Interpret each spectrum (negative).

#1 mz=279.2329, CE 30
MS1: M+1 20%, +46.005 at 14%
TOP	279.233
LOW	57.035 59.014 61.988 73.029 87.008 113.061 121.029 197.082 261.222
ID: Ion formula C18H31O2-; adduct and structure open. Observed at 270 s.
Peaks: 279.233 C18H31O2- precursor; 261.222 C18H29O- loss of H2O; 113.061 C6H9O2-; 73.029 C3H5O2-; 59.014 C2H3O2-; 57.035 C3H5O-

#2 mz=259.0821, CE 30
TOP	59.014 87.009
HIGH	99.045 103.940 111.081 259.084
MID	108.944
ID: Ion formula C11H15O7-; adduct and structure open. Observed at 271 s.
Peaks: 259.084 C11H15O7- precursor; 111.081 C7H11O-; 99.045 C5H7O2-; 87.009 C3H3O3-; 59.014 C2H3O2-

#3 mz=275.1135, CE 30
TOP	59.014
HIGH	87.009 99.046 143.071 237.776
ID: Ion formula C12H19O7-; adduct and structure open. Observed at 268 s.
Peaks: 143.071 C7H11O3-; 99.046 C5H7O2-; 87.009 C3H3O3-; 59.014 C2H3O2-

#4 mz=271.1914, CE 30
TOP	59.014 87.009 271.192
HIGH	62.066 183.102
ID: Ion formula C15H27O4-; adduct and structure open. Observed at 270 s.
Peaks: 271.192 C15H27O4- precursor; 183.102 C10H15O3- loss of C5H12O; 87.009 C3H3O3-; 59.014 C2H3O2-

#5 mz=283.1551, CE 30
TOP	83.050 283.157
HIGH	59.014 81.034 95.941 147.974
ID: Ion formula C15H23O5-; adduct and structure open. Observed at 265 s.
Peaks: 283.157 C15H23O5- precursor; 83.050 C5H7O-; 81.034 C5H5O-; 59.014 C2H3O2-

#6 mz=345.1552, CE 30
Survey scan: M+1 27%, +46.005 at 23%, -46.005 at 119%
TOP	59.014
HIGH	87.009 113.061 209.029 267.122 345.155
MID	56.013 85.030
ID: Ion formula C16H25O8-; adduct and structure open. Observed at 267 s.
Peaks: 345.155 C16H25O8- precursor; 209.029 C6H9O8-; 113.061 C6H9O2-; 87.009 C3H3O3-; 85.030 C4H5O2-; 59.014 C2H3O2-

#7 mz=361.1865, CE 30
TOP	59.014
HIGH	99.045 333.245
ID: Ion formula C17H29O8-; adduct and structure open. Observed at 269 s.
Peaks: 99.045 C5H7O2-; 59.014 C2H3O2-

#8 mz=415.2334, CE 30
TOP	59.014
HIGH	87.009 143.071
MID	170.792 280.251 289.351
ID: Ion formula C21H35O8-; adduct and structure open. Observed at 268 s.
Peaks: 143.071 C7H11O3-; 87.009 C3H3O3-; 59.014 C2H3O2-

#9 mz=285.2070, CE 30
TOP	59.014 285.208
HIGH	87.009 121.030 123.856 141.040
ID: Ion formula C16H29O4-; adduct and structure open. Observed at 272 s.
Peaks: 285.208 C16H29O4- precursor; 121.030 C7H5O2-; 87.009 C3H3O3-; 59.014 C2H3O2-

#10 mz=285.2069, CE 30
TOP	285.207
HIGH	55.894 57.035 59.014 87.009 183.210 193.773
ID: Ion formula C16H29O4-; adduct and structure open. Observed at 265 s.
Peaks: 285.207 C16H29O4- precursor; 87.009 C3H3O3-; 59.014 C2H3O2-; 57.035 C3H5O-

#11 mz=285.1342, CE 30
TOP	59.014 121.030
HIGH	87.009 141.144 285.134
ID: Ion formula C14H21O6-; adduct and structure open. Observed at 269 s.
Peaks: 285.134 C14H21O6- precursor; 121.030 C7H5O2-; 87.009 C3H3O3-; 59.014 C2H3O2-

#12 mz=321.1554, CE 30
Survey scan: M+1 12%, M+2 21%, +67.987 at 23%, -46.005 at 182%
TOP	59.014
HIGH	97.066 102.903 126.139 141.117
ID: Ion formula C14H25O8-; adduct and structure open. Observed at 266 s.
Peaks: 97.066 C6H9O-; 59.014 C2H3O2-

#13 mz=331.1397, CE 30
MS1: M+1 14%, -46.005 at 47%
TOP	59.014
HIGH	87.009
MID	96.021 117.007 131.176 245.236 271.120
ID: Ion formula C15H23O8-; adduct and structure open. Observed at 270 s.
Peaks: 87.009 C3H3O3-; 59.014 C2H3O2-

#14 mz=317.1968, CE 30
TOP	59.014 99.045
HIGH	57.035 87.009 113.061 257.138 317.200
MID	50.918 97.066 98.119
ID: Ion formula C16H29O6-; adduct and structure open. Observed at 266 s.
Peaks: 317.200 C16H29O6- precursor; 113.061 C6H9O2-; 99.045 C5H7O2-; 97.066 C6H9O-; 87.009 C3H3O3-; 59.014 C2H3O2-; 57.035 C3H5O-

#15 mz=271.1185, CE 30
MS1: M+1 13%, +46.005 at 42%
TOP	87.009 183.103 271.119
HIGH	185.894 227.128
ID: Ion formula C13H19O6-; adduct and structure open. Observed at 265 s.
Peaks: 271.119 C13H19O6- precursor; 227.128 C12H19O4- loss of CO2; 183.103 C10H15O3- loss of C3H4O3; 87.009 C3H3O3-

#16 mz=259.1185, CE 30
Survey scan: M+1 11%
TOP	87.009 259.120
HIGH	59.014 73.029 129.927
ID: Ion formula C12H19O6-; adduct and structure open. Observed at 269 s.
Peaks: 259.120 C12H19O6- precursor; 87.009 C3H3O3-; 73.029 C3H5O2-; 59.014 C2H3O2-

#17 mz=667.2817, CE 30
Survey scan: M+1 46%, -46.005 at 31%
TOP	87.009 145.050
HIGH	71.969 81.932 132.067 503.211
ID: No annotation. Observed at 268 s.

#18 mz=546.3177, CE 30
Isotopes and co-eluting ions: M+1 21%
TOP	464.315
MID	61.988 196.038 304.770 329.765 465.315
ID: No confident match or formula. Observed at 270 s.

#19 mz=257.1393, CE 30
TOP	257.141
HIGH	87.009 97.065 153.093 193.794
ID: Ion formula C13H21O5-; adduct and structure open. Observed at 266 s.
Peaks: 257.141 C13H21O5- precursor; 153.093 C9H13O2-; 97.065 C6H9O-; 87.009 C3H3O3-

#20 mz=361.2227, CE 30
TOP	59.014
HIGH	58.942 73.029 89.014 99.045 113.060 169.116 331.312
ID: Ion formula C18H33O7-; adduct and structure open. Observed at 273 s.
Peaks: 113.060 C6H9O2-; 99.045 C5H7O2-; 73.029 C3H5O2-; 59.014 C2H3O2-

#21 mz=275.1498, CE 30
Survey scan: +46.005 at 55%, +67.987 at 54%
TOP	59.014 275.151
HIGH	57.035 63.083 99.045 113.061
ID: Ion formula C13H23O6-; adduct and structure open. Observed at 266 s.
Peaks: 275.151 C13H23O6- precursor; 113.061 C6H9O2-; 99.045 C5H7O2-; 59.014 C2H3O2-; 57.035 C3H5O-

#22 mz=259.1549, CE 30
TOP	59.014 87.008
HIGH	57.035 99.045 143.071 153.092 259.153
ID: Ion formula C13H23O5-; adduct and structure open. Observed at 272 s.
Peaks: 259.153 C13H23O5- precursor; 153.092 C9H13O2-; 143.071 C7H11O3-; 99.045 C5H7O2-; 87.008 C3H3O3-; 59.014 C2H3O2-; 57.035 C3H5O-

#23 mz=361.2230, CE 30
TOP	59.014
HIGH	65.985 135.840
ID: Ion formula C18H33O7-; adduct and structure open. Observed at 265 s.
Peaks: 59.014 C2H3O2-

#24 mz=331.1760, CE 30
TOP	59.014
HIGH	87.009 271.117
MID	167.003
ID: Ion formula C16H27O7-; adduct and structure open. Observed at 272 s.
Peaks: 87.009 C3H3O3-; 59.014 C2H3O2-

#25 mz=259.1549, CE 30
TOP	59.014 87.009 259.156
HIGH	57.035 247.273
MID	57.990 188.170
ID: Ion formula C13H23O5-; adduct and structure open. Observed at 266 s.
Peaks: 259.156 C13H23O5- precursor; 87.009 C3H3O3-; 59.014 C2H3O2-; 57.035 C3H5O-

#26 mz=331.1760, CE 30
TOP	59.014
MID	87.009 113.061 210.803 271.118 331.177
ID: Ion formula C16H27O7-; adduct and structure open. Observed at 266 s.
Peaks: 331.177 C16H27O7- precursor; 271.118 C13H19O6- loss of C3H8O; 113.061 C6H9O2-; 87.009 C3H3O3-; 59.014 C2H3O2-

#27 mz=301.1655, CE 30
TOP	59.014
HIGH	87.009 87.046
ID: Ion formula C15H25O6-; adduct and structure open. Observed at 272 s.
Peaks: 87.046 C4H7O2-; 87.009 C3H3O3-; 59.014 C2H3O2-

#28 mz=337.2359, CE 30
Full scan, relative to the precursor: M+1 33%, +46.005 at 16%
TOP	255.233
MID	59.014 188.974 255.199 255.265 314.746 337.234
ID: No confident match or formula. Observed at 269 s.

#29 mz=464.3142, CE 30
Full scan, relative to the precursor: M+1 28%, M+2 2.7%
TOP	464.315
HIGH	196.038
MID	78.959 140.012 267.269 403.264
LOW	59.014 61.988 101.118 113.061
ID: Ion formula C23H47NO6P-; adduct and structure open. Likely class: Glycerophospholipids. Observed at 267 s.
Peaks: 464.315 C23H47NO6P- precursor; 267.269 C18H35O-; 196.038 C5H11NO5P-; 140.012 C2H7NO4P-; 113.061 C6H9O2-; 78.959 O3P-; 59.014 C2H3O2-

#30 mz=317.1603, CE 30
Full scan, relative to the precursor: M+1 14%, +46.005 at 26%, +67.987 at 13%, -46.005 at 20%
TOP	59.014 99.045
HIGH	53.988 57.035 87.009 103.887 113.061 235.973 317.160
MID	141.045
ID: Ion formula C15H25O7-; adduct and structure open. Observed at 273 s.
Peaks: 317.160 C15H25O7- precursor; 113.061 C6H9O2-; 99.045 C5H7O2-; 87.009 C3H3O3-; 59.014 C2H3O2-; 57.035 C3H5O-

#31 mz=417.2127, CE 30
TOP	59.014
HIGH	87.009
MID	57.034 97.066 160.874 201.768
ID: Ion formula C20H33O9-; adduct and structure open. Observed at 267 s.
Peaks: 97.066 C6H9O-; 87.009 C3H3O3-; 59.014 C2H3O2-; 57.034 C3H5O-

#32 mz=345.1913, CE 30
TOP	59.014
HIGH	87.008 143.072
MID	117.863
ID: Ion formula C17H29O7-; adduct and structure open. Observed at 265 s.
Peaks: 143.072 C7H11O3-; 87.008 C3H3O3-; 59.014 C2H3O2-

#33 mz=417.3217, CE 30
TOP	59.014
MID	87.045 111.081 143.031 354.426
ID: Ion formula C23H45O6-; adduct and structure open. Observed at 272 s.
Peaks: 111.081 C7H11O-; 87.045 C4H7O2-; 59.014 C2H3O2-

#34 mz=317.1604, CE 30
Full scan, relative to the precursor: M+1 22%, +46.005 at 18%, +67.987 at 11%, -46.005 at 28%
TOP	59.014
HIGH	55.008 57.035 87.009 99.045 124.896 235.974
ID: Best ion formula, uncertain: C15H25O7-. Observed at 267 s.
Peaks: 99.045 C5H7O2-; 87.009 C3H3O3-; 59.014 C2H3O2-; 57.035 C3H5O-

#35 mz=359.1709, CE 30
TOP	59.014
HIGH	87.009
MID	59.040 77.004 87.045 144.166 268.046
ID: Ion formula C17H27O8-; adduct and structure open. Observed at 269 s.
Peaks: 87.045 C4H7O2-; 87.009 C3H3O3-; 59.014 C2H3O2-

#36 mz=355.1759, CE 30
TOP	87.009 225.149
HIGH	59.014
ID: Ion formula C18H27O7-; adduct and structure open. Observed at 268 s.
Peaks: 225.149 C13H21O3-; 87.009 C3H3O3-; 59.014 C2H3O2-

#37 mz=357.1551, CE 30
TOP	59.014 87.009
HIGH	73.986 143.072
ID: Ion formula C17H25O8-; adduct and structure open. Observed at 269 s.
Peaks: 143.072 C7H11O3-; 87.009 C3H3O3-; 59.014 C2H3O2-

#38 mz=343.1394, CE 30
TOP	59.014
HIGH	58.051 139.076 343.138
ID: Ion formula C16H23O8-; adduct and structure open. Observed at 271 s.
Peaks: 343.138 C16H23O8- precursor; 139.076 C8H11O2-; 59.014 C2H3O2-

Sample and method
Source: Caenorhabditis elegans
Acquired on: Thermo Orbitrap ID-X Tribrid
Study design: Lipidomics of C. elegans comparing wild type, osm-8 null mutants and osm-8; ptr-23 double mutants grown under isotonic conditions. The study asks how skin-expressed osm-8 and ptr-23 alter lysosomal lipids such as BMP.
Run details: method: negative mode lipidomics, C18; time: day 1 adult; material: whole worms (day 1 adults); genotype: osm-8(dr170) mutant; medium: NGM plates with OP50, 51 mM NaCl
Title: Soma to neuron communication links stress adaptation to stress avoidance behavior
